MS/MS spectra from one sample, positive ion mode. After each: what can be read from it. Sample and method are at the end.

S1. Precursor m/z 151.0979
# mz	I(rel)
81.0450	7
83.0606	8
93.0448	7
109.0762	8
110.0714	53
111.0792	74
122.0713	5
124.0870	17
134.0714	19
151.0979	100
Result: Composition C7H11N4+; not identified further. Estimated probability 0.99. RT = 12.9 min.
Annotated peaks: 81.0450 C4H5N2+ (loss of C3H6N2) | 83.0606 C4H7N2+ (loss of C3H4N2) | 93.0448 C5H5N2+ (loss of C2H6N2) | 109.0762 C6H9N2+ (loss of CH2N2) | 110.0714 C5H8N3+ (loss of C2H3N) | 122.0713 C6H8N3+ (loss of CH3N) | 124.0870 C6H10N3+ (loss of HCN) | 134.0714 C7H8N3+ (loss of NH3) | 151.0979 precursor

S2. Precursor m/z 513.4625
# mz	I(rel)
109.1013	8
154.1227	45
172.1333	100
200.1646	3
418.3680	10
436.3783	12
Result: Composition C30H61N2O4+; not identified further. Estimated probability 0.97. RT = 11.5 min.
Annotated peaks: 109.1013 C8H13+ | 154.1227 C9H16NO+ | 172.1333 C9H18NO2+ | 418.3680 C27H48NO2+ (loss of C3H13NO2) | 436.3783 C27H50NO3+ (loss of C3H11NO)

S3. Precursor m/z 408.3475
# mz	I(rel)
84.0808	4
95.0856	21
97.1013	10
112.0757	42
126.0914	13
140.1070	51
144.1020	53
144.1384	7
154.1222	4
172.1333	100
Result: Tentative composition C25H46NO3+. Estimated probability 0.88. RT = 11.6 min.
Annotated peaks: 84.0808 C5H10N+ | 95.0856 C7H11+ | 97.1013 C7H13+ | 112.0757 C6H10NO+ | 126.0914 C7H12NO+ | 140.1070 C8H14NO+ | 144.1020 C7H14NO2+ | 144.1384 C8H18NO+ | 172.1333 C9H18NO2+

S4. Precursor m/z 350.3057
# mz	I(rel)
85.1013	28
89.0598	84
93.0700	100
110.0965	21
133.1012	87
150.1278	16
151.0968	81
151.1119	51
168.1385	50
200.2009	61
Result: Composition C22H40NO2+; not identified further. Estimated probability 0.99. RT = 11.2 min.
Annotated peaks: 85.1013 C6H13+ | 93.0700 C7H9+ | 110.0965 C7H12N+ | 133.1012 C10H13+ | 150.1278 C10H16N+ | 151.1119 C10H15O+ | 168.1385 C10H18NO+ | 200.2009 C12H26NO+

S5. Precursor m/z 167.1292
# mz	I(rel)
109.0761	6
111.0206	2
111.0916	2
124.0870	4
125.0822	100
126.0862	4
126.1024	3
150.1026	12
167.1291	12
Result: Composition C8H15N4+; not identified further. Estimated probability 1.00. RT = 12.8 min.
Annotated peaks: 109.0761 C6H9N2+ (loss of C2H6N2) | 125.0822 C5H9N4+ (loss of C3H6) | 150.1026 C8H12N3+ (loss of NH3) | 167.1291 precursor

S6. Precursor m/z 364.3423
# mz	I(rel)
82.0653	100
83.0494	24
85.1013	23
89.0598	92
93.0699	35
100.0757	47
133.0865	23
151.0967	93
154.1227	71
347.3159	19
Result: Composition C20H46NO4+; not identified further. Estimated probability 0.98. RT = 11.5 min.
Annotated peaks: 83.0494 C5H7O+ | 85.1013 C6H13+ | 93.0699 C7H9+ | 151.0967 C6H15O4+ | 154.1227 C9H16NO+ | 347.3159 C20H43O4+ (loss of NH3)

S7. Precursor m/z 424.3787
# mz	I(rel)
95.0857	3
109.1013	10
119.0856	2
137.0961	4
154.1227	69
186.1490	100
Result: Ion C26H50NO3+, likely [M+H]+ of C26H49NO3; structure open. Estimated probability 0.99. RT = 12.1 min.
Annotated peaks: 109.1013 C8H13+ | 154.1227 C9H16NO+ | 186.1490 C10H20NO2+

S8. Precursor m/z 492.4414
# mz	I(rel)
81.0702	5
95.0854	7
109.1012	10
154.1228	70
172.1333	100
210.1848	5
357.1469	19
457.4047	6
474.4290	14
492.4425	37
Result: Tentative composition C31H58NO3+. Estimated probability 0.87. RT = 12.8 min.
Annotated peaks: 81.0702 C6H9+ | 95.0854 C7H11+ | 109.1012 C8H13+ | 154.1228 C9H16NO+ | 172.1333 C9H18NO2+ | 210.1848 C13H24NO+ | 457.4047 C31H53O2+ (loss of H2O + NH3) | 492.4425 precursor

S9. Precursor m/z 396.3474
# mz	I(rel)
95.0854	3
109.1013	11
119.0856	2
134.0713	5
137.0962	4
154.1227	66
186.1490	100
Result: Ion C24H46NO3+, likely [M+H]+ of C24H45NO3; structure open. Estimated probability 0.75. RT = 11.7 min.
Annotated peaks: 109.1013 C8H13+ | 154.1227 C9H16NO+ | 186.1490 C10H20NO2+
Possible structures for C24H45NO3 [M+H]+ (probability): CCCCCCCCCCCCCCC(=O)NCC1(CC(=O)O)CCCCC1 (in silico) (0.09) | CCCCCCCCCCCCCC(=O)NCC1(CC(=O)OC)CCCCC1 (in silico) (0.03) | none of these (0.88)

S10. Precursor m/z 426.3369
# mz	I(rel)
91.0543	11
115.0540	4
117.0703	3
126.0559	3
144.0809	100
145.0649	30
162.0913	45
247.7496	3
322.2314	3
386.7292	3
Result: Composition C28H44NO2+; not identified further. Estimated probability 0.99. RT = 11.8 min.
Annotated peaks: 91.0543 C7H7+ | 144.0809 C10H10N+ | 145.0649 C10H9O+ | 162.0913 C10H12NO+

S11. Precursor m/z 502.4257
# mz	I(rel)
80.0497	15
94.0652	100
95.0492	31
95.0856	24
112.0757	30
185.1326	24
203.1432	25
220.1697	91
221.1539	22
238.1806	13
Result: Composition C32H56NO3+; not identified further. Estimated probability 0.94. RT = 12.2 min.
Annotated peaks: 80.0497 C5H6N+ | 94.0652 C6H8N+ | 95.0492 C6H7O+ | 95.0856 C7H11+ | 112.0757 C6H10NO+ | 185.1326 C14H17+ | 203.1432 C14H19O+ | 220.1697 C14H22NO+ | 221.1539 C14H21O2+ | 238.1806 C14H24NO2+

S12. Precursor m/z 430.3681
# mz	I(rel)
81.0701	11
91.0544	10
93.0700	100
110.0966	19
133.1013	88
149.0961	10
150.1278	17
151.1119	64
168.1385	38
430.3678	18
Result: Composition C28H48NO2+; not identified further. Estimated probability 1.00. RT = 11.7 min.
Annotated peaks: 81.0701 C6H9+ | 91.0544 C7H7+ | 93.0700 C7H9+ | 110.0966 C7H12N+ | 133.1013 C10H13+ | 149.0961 C10H13O+ | 150.1278 C10H16N+ | 151.1119 C10H15O+ | 168.1385 C10H18NO+ | 430.3678 precursor

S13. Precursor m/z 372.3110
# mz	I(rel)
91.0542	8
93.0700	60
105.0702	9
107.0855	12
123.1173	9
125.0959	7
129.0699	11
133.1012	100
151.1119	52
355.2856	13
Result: Ion C21H42NO4+, likely [M+NH4]+ of C21H38O4; structure open. Estimated probability 0.77. RT = 11.1 min.
Annotated peaks: 91.0542 C7H7+ | 93.0700 C7H9+ | 105.0702 C8H9+ | 107.0855 C8H11+ | 123.1173 C9H15+ | 125.0959 C8H13O+ | 129.0699 C10H9+ | 133.1012 C10H13+ | 151.1119 C10H15O+ | 355.2856 C21H39O4+ (loss of NH3)

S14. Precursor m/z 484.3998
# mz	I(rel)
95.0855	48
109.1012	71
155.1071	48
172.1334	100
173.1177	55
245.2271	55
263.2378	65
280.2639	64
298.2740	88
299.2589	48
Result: Tentative composition C28H54NO5+. Estimated probability 0.90. RT = 11.5 min.
Annotated peaks: 95.0855 C7H11+ | 109.1012 C8H13+ | 155.1071 C9H15O2+ | 172.1334 C9H18NO2+ | 173.1177 C9H17O3+ | 245.2271 C18H29+ | 263.2378 C18H31O+ | 280.2639 C18H34NO+ | 298.2740 C18H36NO2+ | 299.2589 C18H35O3+

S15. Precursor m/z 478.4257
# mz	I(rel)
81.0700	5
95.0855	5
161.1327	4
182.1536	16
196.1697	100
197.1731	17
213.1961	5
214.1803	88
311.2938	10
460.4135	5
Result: Composition C30H56NO3+; not identified further. Estimated probability 0.96. RT = 12.1 min.
Annotated peaks: 81.0700 C6H9+ | 95.0855 C7H11+ | 182.1536 C11H20NO+ | 196.1697 C12H22NO+ | 214.1803 C12H24NO2+ | 311.2938 C20H39O2+

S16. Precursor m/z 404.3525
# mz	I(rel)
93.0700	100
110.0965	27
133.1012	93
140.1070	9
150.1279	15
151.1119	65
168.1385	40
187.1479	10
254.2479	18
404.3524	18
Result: Tentative composition C26H46NO2+. Estimated probability 0.84. RT = 11.6 min.
Annotated peaks: 93.0700 C7H9+ | 110.0965 C7H12N+ | 133.1012 C10H13+ | 140.1070 C8H14NO+ | 150.1279 C10H16N+ | 151.1119 C10H15O+ | 168.1385 C10H18NO+ | 187.1479 C14H19+ | 254.2479 C16H32NO+ | 404.3524 precursor

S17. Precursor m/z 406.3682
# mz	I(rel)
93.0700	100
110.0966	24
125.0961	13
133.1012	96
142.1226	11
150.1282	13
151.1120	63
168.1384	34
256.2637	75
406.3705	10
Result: Composition C26H48NO2+; not identified further. Estimated probability 0.96. RT = 12.1 min.
Annotated peaks: 93.0700 C7H9+ | 110.0966 C7H12N+ | 125.0961 C8H13O+ | 133.1012 C10H13+ | 142.1226 C8H16NO+ | 150.1282 C10H16N+ | 151.1120 C10H15O+ | 168.1384 C10H18NO+ | 256.2637 C16H34NO+ | 406.3705 precursor

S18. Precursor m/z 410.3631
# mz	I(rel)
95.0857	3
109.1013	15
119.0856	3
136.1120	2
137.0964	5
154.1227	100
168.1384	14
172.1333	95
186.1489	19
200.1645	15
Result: Ion C25H48NO3+, likely [M+H]+ of C25H47NO3; structure open. Estimated probability 0.93. RT = 11.7 min.
Annotated peaks: 109.1013 C8H13+ | 137.0964 C9H13O+ | 154.1227 C9H16NO+ | 168.1384 C10H18NO+ | 172.1333 C9H18NO2+ | 186.1489 C10H20NO2+ | 200.1645 C11H22NO2+
Possible structures for C25H47NO3 [M+H]+ (probability): CCCCCCCCCCCCCCCC(=O)NCC1(CC(=O)O)CCCCC1 (in silico) (0.15) | 2-(hexadecanoylamino)-6-methyl-5-methylideneheptanoic acid, C=C(CCC(NC(=O)CCCCCCCCCCCCCCC)C(=O)O)C(C)C (0.05) | none of these (0.80)

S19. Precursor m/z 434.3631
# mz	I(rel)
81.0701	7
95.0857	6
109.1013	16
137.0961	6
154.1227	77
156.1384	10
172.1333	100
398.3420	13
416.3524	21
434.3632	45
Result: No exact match. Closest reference: FA 18:2 amide of gamma-aminobutyric acid ([M+H]+ 366.3003), shifted by +68.0626 (+C5H8). Likely C27H47NO3, observed as [M+H]+. The scaffold is a hypothesis. RT = 11.2 min.
Annotated peaks: 81.0701 C6H9+ | 95.0857 C7H11+ | 109.1013 C8H13+ | 154.1227 C9H16NO+ | 172.1333 C9H18NO2+ | 434.3632 precursor

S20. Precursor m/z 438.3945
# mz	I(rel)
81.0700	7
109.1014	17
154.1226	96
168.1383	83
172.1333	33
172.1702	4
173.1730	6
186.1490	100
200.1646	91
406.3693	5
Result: Tentative composition C27H52NO3+. Estimated probability 0.89. RT = 12.3 min.
Annotated peaks: 81.0700 C6H9+ | 109.1014 C8H13+ | 154.1226 C9H16NO+ | 168.1383 C10H18NO+ | 172.1333 C9H18NO2+ | 186.1490 C10H20NO2+ | 200.1646 C11H22NO2+ | 406.3693 C26H48NO2+ (loss of CH4O)

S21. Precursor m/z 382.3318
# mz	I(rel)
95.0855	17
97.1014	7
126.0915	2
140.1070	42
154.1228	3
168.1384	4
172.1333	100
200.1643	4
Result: Ion C23H44NO3+, likely [M+H]+ of C23H43NO3; structure open. Estimated probability 0.92. RT = 11.6 min.
Annotated peaks: 95.0855 C7H11+ | 97.1014 C7H13+ | 140.1070 C8H14NO+ | 172.1333 C9H18NO2+

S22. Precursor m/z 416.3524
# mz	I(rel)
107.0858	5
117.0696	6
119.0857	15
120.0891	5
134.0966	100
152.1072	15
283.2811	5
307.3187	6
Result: Tentative composition C27H46NO2+. This ion alone may not settle the call. Estimated probability 0.80. RT = 12.1 min.
Annotated peaks: 107.0858 C8H11+ | 117.0696 C9H9+ | 119.0857 C9H11+ | 134.0966 C9H12N+ | 152.1072 C9H14NO+

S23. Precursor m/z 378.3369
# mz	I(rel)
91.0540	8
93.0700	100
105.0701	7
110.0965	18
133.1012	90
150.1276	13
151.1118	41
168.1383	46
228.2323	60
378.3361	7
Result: Composition C24H44NO2+; not identified further. Estimated probability 0.98. RT = 11.6 min.
Annotated peaks: 91.0540 C7H7+ | 93.0700 C7H9+ | 105.0701 C8H9+ | 110.0965 C7H12N+ | 133.1012 C10H13+ | 150.1276 C10H16N+ | 151.1118 C10H15O+ | 168.1383 C10H18NO+ | 228.2323 C14H30NO+ | 378.3361 precursor

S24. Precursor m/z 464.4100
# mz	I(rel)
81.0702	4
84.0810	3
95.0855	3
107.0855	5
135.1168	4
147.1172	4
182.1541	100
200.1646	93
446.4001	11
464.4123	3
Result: Composition C29H54NO3+; not identified further. Estimated probability 0.91. RT = 12.1 min.
Annotated peaks: 81.0702 C6H9+ | 107.0855 C8H11+ | 182.1541 C11H20NO+ | 200.1646 C11H22NO2+ | 446.4001 C29H52NO2+ (loss of H2O) | 464.4123 precursor

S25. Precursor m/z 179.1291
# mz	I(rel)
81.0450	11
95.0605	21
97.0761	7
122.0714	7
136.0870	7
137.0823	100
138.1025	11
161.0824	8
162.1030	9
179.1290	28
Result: Composition C9H15N4+; not identified further. Estimated probability 0.99. RT = 12.9 min.
Annotated peaks: 81.0450 C4H5N2+ (loss of C5H10N2) | 95.0605 C5H7N2+ (loss of C4H8N2) | 97.0761 C5H9N2+ (loss of C4H6N2) | 122.0714 C6H8N3+ (loss of C3H7N) | 136.0870 C7H10N3+ (loss of C2H5N) | 137.0823 C6H9N4+ (loss of C3H6) | 138.1025 C7H12N3+ (loss of C2H3N) | 162.1030 C9H12N3+ (loss of NH3) | 179.1290 precursor

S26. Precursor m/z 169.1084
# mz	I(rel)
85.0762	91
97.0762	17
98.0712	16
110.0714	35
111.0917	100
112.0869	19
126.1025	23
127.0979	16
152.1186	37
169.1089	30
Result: Composition C7H13N4O+; not identified further. Estimated probability 0.98. RT = 12.9 min.
Annotated peaks: 85.0762 C4H9N2+ (loss of C3H4N2O) | 97.0762 C5H9N2+ (loss of C2H4N2O) | 98.0712 C4H8N3+ (loss of C3H5NO) | 110.0714 C5H8N3+ (loss of C2H5NO) | 111.0917 C6H11N2+ (loss of CH2N2O) | 112.0869 C5H10N3+ (loss of C2H3NO) | 126.1025 C6H12N3+ (loss of HNCO) | 127.0979 C5H11N4+ (loss of C2H2O) | 169.1089 precursor

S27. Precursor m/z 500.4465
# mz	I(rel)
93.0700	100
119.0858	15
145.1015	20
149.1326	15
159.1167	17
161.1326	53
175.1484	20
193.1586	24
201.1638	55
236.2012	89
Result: Composition C33H58NO2+; not identified further. Estimated probability 0.91. RT = 12.7 min.
Annotated peaks: 93.0700 C7H9+ | 119.0858 C9H11+ | 145.1015 C11H13+ | 149.1326 C11H17+ | 159.1167 C12H15+ | 161.1326 C12H17+ | 175.1484 C13H19+ | 193.1586 C13H21O+ | 201.1638 C15H21+ | 236.2012 C15H26NO+

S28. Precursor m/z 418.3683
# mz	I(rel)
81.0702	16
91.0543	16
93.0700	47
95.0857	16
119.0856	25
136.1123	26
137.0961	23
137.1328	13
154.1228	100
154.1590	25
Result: Tentative composition C27H48NO2+. Estimated probability 0.60. RT = 12.0 min.
Annotated peaks: 81.0702 C6H9+ | 91.0543 C7H7+ | 93.0700 C7H9+ | 95.0857 C7H11+ | 119.0856 C9H11+ | 136.1123 C9H14N+ | 137.0961 C9H13O+ | 137.1328 C10H17+ | 154.1228 C9H16NO+ | 154.1590 C10H20N+

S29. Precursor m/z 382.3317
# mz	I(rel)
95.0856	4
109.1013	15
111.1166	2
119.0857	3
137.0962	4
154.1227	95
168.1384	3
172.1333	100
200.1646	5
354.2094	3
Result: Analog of GABA-C14:0 (CCCCCCCCCCCCCC(=O)NCCCC(=O)O); mass difference +68.0626, +C5H8. Likely C23H43NO3, observed as [M+H]+. The scaffold is a hypothesis. RT = 11.3 min.
Annotated peaks: 95.0856 C7H11+ | 109.1013 C8H13+ | 137.0962 C9H13O+ | 154.1227 C9H16NO+ | 172.1333 C9H18NO2+

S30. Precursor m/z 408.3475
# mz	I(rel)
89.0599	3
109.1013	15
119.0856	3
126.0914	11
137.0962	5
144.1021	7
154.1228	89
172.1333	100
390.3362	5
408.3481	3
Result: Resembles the [M+H-H2O]+ spectrum of 3-hydroxyhexadecanoyl GABA (CCCCCCCCCCCCCC(O)CC(=O)NCCCC(=O)O, m/z 340.2846); the precursor differs by +C5H8. That gives C25H46NO3+. The link is tentative. RT = 11.3 min.
Annotated peaks: 109.1013 C8H13+ | 137.0962 C9H13O+ | 154.1228 C9H16NO+ | 172.1333 C9H18NO2+ | 408.3481 precursor

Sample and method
Source given for the study: environmental samples
MS platform: Q Exactive
Sample: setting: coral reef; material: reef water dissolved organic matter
Dataset: Moorea2021 Diel PearlJam Recharge
